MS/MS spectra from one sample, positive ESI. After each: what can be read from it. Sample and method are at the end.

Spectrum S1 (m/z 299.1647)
175.039:100[C10H7O3+ loss of C9H16] 231.102:92[C14H15O3+ loss of C5H8] 232.106:15 299.166:10[precursor] 147.042:9 176.041:6
Assignment: Ion C19H23O3+, likely [M+H]+ of C19H22O3; structure open. Likely class: Coumarins and derivatives. Confidence 0.97. RT 8.2 min.
Possible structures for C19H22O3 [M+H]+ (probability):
8-(3',3'-dimethylallyl)-7-(3',3'-dimethylallyloxy)coumarin, CC(C)=CCOc1ccc2ccc(=O)oc2c1CC=C(C)C, p=31%
7-(3-methylbut-2-enoxy)-6-(3-methylbut-2-enyl)chromen-2-one, CC(C)=CCOc1cc2oc(=O)ccc2cc1CC=C(C)C, p=4%
other, p=65%

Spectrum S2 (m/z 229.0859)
229.086:100[precursor] 175.038:33[C10H7O3+ loss of C4H6] 201.058:12 147.044:6[C9H7O2+ loss of C5H6O] 214.064:6 206.904:5 213.052:4 145.096:4 171.044:4[C11H7O2+ loss of C3H6O] 201.092:3 187.040:3[C11H7O3+ loss of C3H6] 211.085:3 186.032:3 153.038:3 170.064:3 195.067:3 176.047:3 204.971:3 136.951:2 173.060:2[C11H9O2+ loss of C3H4O] 194.067:2 173.096:2[C12H13O+ loss of C2O2] 205.961:2 128.948:2 186.959:2 141.076:2 201.033:2 153.071:2[C12H9+ loss of C2H4O3] 172.042:2 174.055:2 133.972:2 200.047:2 214.986:2 155.089:2
Assignment: Composition C14H13O3+; not identified further. Likely class: Coumarins and derivatives. Confidence 0.99. RT 8.2 min.
Possible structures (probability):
Marmesin, CC(C)(O)C1Cc2cc3ccc(=O)oc3cc2O1 as [M+H-H2O]+, p=30%
2-ethyl-2H-pyrano[3,2-c]chromen-5-one, CCC1C=Cc2c(c3ccccc3oc2=O)O1 as [M+H]+, p=6%
Aegelinol, CC1(C)Oc2cc3oc(=O)ccc3cc2CC1O as [M+H-H2O]+, p=6%
other, p=58%

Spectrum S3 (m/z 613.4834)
613.483:100[precursor] 335.257:21[C21H35O3+] 595.474:8[C39H63O4+ loss of H2O] 337.273:6[C21H37O3+] 333.244:5 261.224:5 336.263:4 121.102:3[C9H13+] 161.131:3 149.135:3 596.471:3 147.117:2[C11H15+] 259.205:2[C18H27O+] 81.069:2[C6H9+] 123.117:2[C9H15+] 133.099:2 119.087:2 262.225:2 539.440:2 145.103:2 243.211:2[C18H27+] 489.345:2 107.086:2[C8H11+] 173.133:2[C13H17+] 260.199:2 131.087:2 163.146:2 521.444:2 117.069:2[C9H9+] 338.274:1 241.194:1 148.120:1 159.117:1[C12H15+] 263.235:1 503.374:1[C31H51O5+ loss of C8H14] 149.098:1
Assignment: Ion C39H65O5+, likely [M+H]+ of C39H64O5; structure open. Likely class: Glycerolipids. Confidence 0.94. RT 11.2 min.

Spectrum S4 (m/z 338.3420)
338.342:100[precursor] 321.315:13[C22H41O+ loss of NH3] 97.101:3[C7H13+] 303.305:3[C22H39+ loss of H2O + NH3] 128.106:3[C7H14NO+] 114.092:3[C6H12NO+] 322.321:3 81.070:2[C6H9+] 111.115:2 83.086:2[C6H11+] 135.116:2[C10H15+] 142.123:2[C8H16NO+ loss of C14H28] 149.133:2[C11H17+ loss of C11H27NO] 226.216:2[C14H28NO+ loss of C8H16] 163.148:2[C12H19+ loss of C10H25NO] 95.086:2[C7H11+] 97.064:2[C6H9O+] 170.152:1 212.201:1[C13H26NO+ loss of C9H18] 85.102:1[C6H13+] 123.116:1[C9H15+] 268.264:1[C17H34NO+ loss of C5H10] 304.316:1 198.184:1[C12H24NO+ loss of C10H20] 125.131:1 93.070:1[C7H9+] 240.234:1 254.247:1[C16H32NO+ loss of C6H12] 121.098:1 100.076:1[C5H10NO+] 205.191:1 109.103:1 177.162:1 191.180:1 167.145:1 219.210:1
Assignment: Lipid FA 22:1 amide (C22H43NO, [M+H]+), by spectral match. Class: fatty acid amide. RT 11.4 min.

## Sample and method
Organism: Citrus sinensis
Acquired on: maXis 4G
Preparation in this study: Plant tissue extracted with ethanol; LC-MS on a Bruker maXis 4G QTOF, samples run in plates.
Health: Sick
Genotype: rootstock: Swingle
Hlb disease rating: 4
Strain: Valencia
Material: Leaf
Dataset: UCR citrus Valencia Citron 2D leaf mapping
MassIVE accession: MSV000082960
